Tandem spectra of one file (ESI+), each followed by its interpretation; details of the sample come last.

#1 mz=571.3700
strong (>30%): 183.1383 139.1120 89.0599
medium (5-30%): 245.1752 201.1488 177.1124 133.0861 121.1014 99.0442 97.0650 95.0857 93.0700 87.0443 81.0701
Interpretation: Composition C27H55O12+; not identified further. Confidence 0.99. Retention 7.1 min.

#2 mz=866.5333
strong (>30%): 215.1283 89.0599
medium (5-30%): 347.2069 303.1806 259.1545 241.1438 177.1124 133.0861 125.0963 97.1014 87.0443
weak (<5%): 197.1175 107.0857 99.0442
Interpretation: C39H80NO19+; most likely C39H76O19 as [M+NH4]+. No structure assigned. Confidence 0.96. Retention 7.1 min.
Candidates for C39H76O19 [M+NH4]+, with the chance of each: O=C(O)CCCCCCCC(=O)OCCOCCOCCOCCOCCOCCOCCOCCOCCOCCOCCOCCOCCOCCOCCO (in silico), p=0.20; not listed, p=0.80

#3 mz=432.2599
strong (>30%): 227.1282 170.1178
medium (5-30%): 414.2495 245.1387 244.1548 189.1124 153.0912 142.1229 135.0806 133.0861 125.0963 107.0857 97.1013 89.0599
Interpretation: Composition C21H38NO8+; not identified further. Confidence 0.93. Retention 7.1 min.

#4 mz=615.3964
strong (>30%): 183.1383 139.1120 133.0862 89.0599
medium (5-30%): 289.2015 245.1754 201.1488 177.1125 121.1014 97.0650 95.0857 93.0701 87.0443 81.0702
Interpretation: Composition C29H59O13+; not identified further. Confidence 0.98. Retention 7.2 min.

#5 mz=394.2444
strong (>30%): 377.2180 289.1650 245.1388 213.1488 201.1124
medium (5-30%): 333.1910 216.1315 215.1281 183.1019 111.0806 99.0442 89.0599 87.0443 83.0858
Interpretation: Ion formula probably C18H36NO8+. Another ion of the same compound would help confirm this. Confidence 0.62. Retention 7.2 min.

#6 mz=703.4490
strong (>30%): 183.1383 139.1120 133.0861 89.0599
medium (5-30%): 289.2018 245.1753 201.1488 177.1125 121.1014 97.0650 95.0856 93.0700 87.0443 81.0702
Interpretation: Composition C33H67O15+; not identified further. Another ion of the same compound would help confirm this. Confidence 0.92. Retention 7.3 min.

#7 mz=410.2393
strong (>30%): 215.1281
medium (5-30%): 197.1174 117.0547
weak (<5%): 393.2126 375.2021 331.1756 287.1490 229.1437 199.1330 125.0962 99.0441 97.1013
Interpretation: C18H36NO9+; most likely C18H32O9 as [M+NH4]+. No structure assigned. Confidence 0.95. Retention 7.3 min.

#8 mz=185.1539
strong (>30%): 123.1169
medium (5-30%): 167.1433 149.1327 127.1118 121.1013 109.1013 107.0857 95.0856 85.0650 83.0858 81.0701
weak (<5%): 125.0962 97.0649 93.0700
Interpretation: Composition C11H21O2+; not identified further. Confidence 1.00. Retention 7.3 min.

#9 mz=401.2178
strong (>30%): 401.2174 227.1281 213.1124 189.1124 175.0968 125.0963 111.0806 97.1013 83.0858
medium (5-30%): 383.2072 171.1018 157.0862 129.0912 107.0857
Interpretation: Ion formula probably C20H33O8+. Confidence 0.70. Retention 7.4 min.

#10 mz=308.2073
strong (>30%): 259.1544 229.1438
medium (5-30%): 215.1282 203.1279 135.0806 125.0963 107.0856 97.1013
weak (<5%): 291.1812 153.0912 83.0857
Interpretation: C14H30NO6+; most likely C14H26O6 as [M+NH4]+. No structure assigned. Confidence 1.00. Retention 7.4 min.
Candidates for C14H26O6 [M+NH4]+, with the chance of each: 10-[2-(2-hydroxyethoxy)ethoxy]-10-oxodecanoic acid, O=C(O)CCCCCCCCC(=O)OCCOCCO, p=0.12; COC(=O)CCCCCCCC(=O)OCCOCCO (in silico), p=0.07; not listed, p=0.81

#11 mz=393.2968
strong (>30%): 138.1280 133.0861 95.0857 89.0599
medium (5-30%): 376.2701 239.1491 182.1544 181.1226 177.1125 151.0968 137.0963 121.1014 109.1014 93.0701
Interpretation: Ion formula probably C19H41N2O6+. Confidence 0.52. Retention 7.4 min.

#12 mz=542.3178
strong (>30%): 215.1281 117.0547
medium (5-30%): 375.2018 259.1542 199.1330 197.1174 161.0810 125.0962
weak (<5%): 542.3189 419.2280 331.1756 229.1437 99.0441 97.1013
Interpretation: C24H48NO12+; most likely C24H44O12 as [M+NH4]+. No structure assigned. Confidence 0.99. Retention 7.4 min.

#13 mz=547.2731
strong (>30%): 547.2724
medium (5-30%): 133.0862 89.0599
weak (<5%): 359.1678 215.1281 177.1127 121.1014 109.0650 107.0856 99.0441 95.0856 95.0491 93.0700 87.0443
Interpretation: C24H44NaO12+; most likely C24H44O12 as [M+Na]+. No structure assigned. Another ion of the same compound would help confirm this. Confidence 0.91. Retention 7.5 min.

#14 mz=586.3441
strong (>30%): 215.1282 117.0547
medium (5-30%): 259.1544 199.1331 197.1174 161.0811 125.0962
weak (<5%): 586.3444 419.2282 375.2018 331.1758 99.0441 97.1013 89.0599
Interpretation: C26H52NO13+; most likely C26H48O13 as [M+NH4]+. No structure assigned. Class: Carboxylic acids and derivatives. Confidence 0.99. Retention 7.5 min.

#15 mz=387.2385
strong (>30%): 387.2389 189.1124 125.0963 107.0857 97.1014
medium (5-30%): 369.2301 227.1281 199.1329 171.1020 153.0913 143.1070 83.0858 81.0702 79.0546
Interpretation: Composition C20H35O7+; not identified further. Confidence 1.00. Retention 7.6 min.

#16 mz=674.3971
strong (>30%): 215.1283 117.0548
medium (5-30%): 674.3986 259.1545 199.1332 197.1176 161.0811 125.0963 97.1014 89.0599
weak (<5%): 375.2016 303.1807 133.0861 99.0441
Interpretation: C30H60NO15+; most likely C30H56O15 as [M+NH4]+. No structure assigned. Class: Carboxylic acids and derivatives. Confidence 0.99. Retention 7.6 min.
Candidates for C30H56O15 [M+NH4]+, with the chance of each: COC(=O)COCCOCCOCCOCCOCCOCCOCCOCCOCCOC(=O)CCCCCCCC(=O)O (in silico), p=0.16; not listed, p=0.84

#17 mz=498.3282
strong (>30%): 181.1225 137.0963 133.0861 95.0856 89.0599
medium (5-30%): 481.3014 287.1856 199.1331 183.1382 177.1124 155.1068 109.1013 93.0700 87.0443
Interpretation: C23H48NO10+; most likely C23H44O10 as [M+NH4]+. No structure assigned. Confidence 0.96. Retention 7.6 min.

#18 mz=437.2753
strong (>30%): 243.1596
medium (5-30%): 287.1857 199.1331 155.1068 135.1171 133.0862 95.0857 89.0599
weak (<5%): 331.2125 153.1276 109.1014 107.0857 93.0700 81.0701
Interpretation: Ion formula probably C21H41O9+. Another ion of the same compound would help confirm this. Confidence 0.74. Retention 7.7 min.

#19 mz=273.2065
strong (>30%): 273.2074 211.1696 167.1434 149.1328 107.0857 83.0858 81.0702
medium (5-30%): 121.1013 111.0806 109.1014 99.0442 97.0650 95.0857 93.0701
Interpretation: Composition C15H29O4+; not identified further. Class: Fatty Acyls. Confidence 1.00. Retention 7.8 min.

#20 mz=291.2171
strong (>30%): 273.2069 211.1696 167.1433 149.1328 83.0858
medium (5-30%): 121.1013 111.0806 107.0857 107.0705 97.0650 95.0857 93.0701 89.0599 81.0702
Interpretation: C15H31O5+; most likely C15H30O5 as [M+H]+. No structure assigned. Confidence 1.00. Retention 7.8 min.

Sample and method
Source given for the study: environmental samples
MS platform: Q Exactive
Preparation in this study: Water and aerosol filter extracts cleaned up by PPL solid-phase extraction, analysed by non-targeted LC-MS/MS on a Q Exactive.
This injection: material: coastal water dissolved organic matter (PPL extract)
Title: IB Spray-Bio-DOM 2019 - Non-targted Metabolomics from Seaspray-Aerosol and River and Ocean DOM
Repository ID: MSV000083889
